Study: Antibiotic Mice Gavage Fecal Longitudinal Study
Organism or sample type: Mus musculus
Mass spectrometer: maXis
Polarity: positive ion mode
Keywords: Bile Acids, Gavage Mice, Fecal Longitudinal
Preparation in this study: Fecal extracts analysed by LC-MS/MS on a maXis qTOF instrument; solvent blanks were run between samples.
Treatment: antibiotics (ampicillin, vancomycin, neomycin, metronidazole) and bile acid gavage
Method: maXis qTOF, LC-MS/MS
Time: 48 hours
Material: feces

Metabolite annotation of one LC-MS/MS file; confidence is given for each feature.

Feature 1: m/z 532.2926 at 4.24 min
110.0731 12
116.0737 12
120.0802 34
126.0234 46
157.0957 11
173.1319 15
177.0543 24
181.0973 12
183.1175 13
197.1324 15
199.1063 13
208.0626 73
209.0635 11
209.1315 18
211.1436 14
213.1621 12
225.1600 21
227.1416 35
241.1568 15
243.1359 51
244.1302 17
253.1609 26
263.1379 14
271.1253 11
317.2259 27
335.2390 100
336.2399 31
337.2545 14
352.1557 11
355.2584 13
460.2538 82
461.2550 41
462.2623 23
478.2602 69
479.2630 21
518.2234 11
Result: Likely formula C26H45NO8S ([M+H]+, ion C26H46NO8S+). Class: Steroids and steroid derivatives.
Fragment ions: 478.2602 C26H40NO5S+ (loss of 3 H2O); 461.2550 C23H41O7S+ (loss of C3H5NO); 337.2545 C21H37OS+; 335.2390 C21H35OS+; 317.2259 C24H29+; 253.1609 C15H25OS+; 209.1315 C16H17+; 208.0626 C7H14NO4S+; 197.1324 C15H17+; 183.1175 C14H15+; 177.0543 C10H9O3+; 173.1319 C13H17+; 120.0802 C8H10N+
Ranked candidates for C26H45NO8S [M+H]+: CC(CCC(=O)NCCS(=O)(=O)O)C1CCC2C3C(O)CC4C(O)C(O)CCC4(C)C3CC(O)C12C (0.05); CC(CCC(=O)NCCS(=O)(=O)O)C1CCC2C3C(O)C(O)C4CC(O)CCC4(C)C3CC(O)C12C (in silico) (0.04); CC(CCC(=O)NCCS(=O)(=O)O)C1CCC2(O)C3C(O)CC4CC(O)CC(O)C4(C)C3CCC12C (0.04); none of these (0.87)

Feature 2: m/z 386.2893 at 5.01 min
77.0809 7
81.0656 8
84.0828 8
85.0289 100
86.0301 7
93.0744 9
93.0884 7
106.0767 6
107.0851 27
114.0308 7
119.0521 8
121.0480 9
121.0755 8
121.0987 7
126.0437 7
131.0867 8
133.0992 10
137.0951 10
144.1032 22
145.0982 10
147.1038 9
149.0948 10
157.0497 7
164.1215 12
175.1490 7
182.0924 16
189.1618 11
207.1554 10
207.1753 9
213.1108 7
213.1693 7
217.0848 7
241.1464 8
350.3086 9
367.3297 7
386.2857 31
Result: Fragments are those of a acylcarnitine. Mass fits CAR 14:1;O, C21H39NO5, as [M+H]+.
Fragment ions: 386.2857 precursor; 157.0497 C7H9O4+; 137.0951 C9H13O+; 107.0851 C8H11+; 85.0289 C4H5O2+

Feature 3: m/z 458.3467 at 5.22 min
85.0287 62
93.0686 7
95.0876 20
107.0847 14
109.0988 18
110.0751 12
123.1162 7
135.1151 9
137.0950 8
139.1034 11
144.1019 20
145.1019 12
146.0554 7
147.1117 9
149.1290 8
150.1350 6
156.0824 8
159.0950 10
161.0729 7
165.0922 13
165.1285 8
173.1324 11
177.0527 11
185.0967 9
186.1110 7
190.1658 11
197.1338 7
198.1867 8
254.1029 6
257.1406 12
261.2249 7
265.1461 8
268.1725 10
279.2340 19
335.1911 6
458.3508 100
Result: Fragments are those of a acylcarnitine. Mass fits CAR 18:1;O2, C25H47NO6, as [M+H]+. Only the carbons, unsaturation and extra oxygens of the chain are known.
Fragment ions: 458.3508 precursor; 185.0967 C13H13O+; 173.1324 C13H17+; 145.1019 C11H13+; 144.1019 C7H14NO2+; 137.0950 C9H13O+; 123.1162 C9H15+; 107.0847 C8H11+; 85.0287 C4H5O2+

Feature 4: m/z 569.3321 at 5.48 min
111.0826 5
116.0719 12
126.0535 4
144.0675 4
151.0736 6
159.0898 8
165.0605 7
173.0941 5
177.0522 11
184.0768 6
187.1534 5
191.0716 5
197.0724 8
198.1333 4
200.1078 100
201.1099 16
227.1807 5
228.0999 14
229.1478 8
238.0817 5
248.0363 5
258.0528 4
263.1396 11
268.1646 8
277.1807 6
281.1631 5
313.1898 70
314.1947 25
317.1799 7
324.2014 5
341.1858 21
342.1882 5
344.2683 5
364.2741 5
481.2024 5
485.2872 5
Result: No annotation.

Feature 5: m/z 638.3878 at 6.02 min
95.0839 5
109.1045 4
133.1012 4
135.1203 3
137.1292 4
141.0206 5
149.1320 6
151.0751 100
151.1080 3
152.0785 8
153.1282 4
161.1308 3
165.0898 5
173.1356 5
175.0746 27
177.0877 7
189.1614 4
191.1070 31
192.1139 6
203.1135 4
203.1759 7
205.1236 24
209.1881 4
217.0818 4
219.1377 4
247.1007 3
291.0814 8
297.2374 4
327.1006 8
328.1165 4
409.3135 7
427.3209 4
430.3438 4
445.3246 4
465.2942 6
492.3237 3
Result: Likely formula C34H52O10 ([M+NH4]+, ion C34H56NO10+). Class: Prenol lipids.
Fragment ions: 427.3209 C28H43O3+; 327.1006 C22H15O3+; 219.1377 C14H19O2+; 191.1070 C12H15O2+; 175.0746 C11H11O2+; 153.1282 C10H17O+; 151.0751 C9H11O2+; 149.1320 C11H17+; 133.1012 C10H13+

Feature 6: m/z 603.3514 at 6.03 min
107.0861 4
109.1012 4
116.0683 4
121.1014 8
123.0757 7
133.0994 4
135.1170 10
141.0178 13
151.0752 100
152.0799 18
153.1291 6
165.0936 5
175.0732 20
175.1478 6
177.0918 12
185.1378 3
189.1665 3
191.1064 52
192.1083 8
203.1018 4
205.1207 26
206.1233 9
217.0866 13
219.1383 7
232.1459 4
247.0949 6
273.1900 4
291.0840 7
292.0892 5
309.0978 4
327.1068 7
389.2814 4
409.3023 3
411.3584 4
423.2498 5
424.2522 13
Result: Ion formula C34H51O9+; adduct and structure open.
Fragment ions: 327.1068 C15H19O8+; 219.1383 C14H19O2+; 217.0866 C13H13O3+; 191.1064 C12H15O2+; 177.0918 C11H13O2+; 175.1478 C13H19+; 151.0752 C9H11O2+; 141.0178 C6H5O4+; 135.1170 C10H15+; 121.1014 C9H13+; 109.1012 C8H13+; 107.0861 C8H11+

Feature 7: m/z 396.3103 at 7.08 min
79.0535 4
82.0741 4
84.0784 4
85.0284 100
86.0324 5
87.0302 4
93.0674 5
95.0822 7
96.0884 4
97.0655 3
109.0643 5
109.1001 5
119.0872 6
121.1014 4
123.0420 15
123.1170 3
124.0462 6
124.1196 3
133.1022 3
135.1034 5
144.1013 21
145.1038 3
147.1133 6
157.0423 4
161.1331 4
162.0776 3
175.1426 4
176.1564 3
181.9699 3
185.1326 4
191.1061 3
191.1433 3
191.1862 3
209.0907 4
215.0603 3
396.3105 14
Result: Ion formula C23H42NO4+; adduct and structure open. Class: Fatty Acyls.
Fragment ions: 396.3105 precursor; 185.1326 C14H17+; 161.1331 C12H17+; 144.1013 C7H14NO2+; 121.1014 C9H13+; 109.1001 C8H13+; 109.0643 C7H9O+; 85.0284 C4H5O2+; 79.0535 C6H7+

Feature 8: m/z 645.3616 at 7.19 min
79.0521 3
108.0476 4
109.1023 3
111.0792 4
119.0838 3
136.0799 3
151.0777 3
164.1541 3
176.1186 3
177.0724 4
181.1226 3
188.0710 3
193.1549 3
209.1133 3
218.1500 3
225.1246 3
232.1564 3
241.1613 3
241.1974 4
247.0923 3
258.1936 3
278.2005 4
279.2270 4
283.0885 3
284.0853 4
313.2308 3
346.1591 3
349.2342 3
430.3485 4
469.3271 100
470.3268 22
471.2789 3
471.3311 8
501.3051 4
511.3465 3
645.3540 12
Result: Ion formula C34H54NaO10+; adduct and structure open.
Fragment ions: 645.3540 precursor; 469.3271 C28H46NaO4+

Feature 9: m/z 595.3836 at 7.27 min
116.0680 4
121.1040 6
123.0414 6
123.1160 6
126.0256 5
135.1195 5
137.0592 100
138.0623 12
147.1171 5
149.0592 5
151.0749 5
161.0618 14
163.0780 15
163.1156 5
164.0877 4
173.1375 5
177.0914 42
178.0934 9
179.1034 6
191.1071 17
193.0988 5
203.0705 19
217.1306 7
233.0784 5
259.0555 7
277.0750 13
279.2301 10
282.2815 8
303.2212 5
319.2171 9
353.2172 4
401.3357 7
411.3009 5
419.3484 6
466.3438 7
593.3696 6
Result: Ion formula C33H55O9+; adduct and structure open.
Fragment ions: 353.2172 C16H33O8+; 203.0705 C12H11O3+; 191.1071 C12H15O2+; 177.0914 C11H13O2+; 151.0749 C9H11O2+; 149.0592 C9H9O2+; 147.1171 C11H15+; 137.0592 C8H9O2+; 123.1160 C9H15+

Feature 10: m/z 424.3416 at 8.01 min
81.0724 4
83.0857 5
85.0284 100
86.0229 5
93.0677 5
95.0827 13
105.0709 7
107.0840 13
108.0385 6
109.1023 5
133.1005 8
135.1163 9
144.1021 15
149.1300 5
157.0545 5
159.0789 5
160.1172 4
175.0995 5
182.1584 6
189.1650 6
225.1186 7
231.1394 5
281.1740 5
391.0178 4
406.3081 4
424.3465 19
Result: Ion formula C25H46NO4+; adduct and structure open. Class: Fatty Acyls.
Fragment ions: 424.3465 precursor; 281.1740 C16H25O4+; 144.1021 C7H14NO2+; 135.1163 C10H15+; 133.1005 C10H13+; 86.0229 C3H4NO2+; 85.0284 C4H5O2+; 83.0857 C6H11+
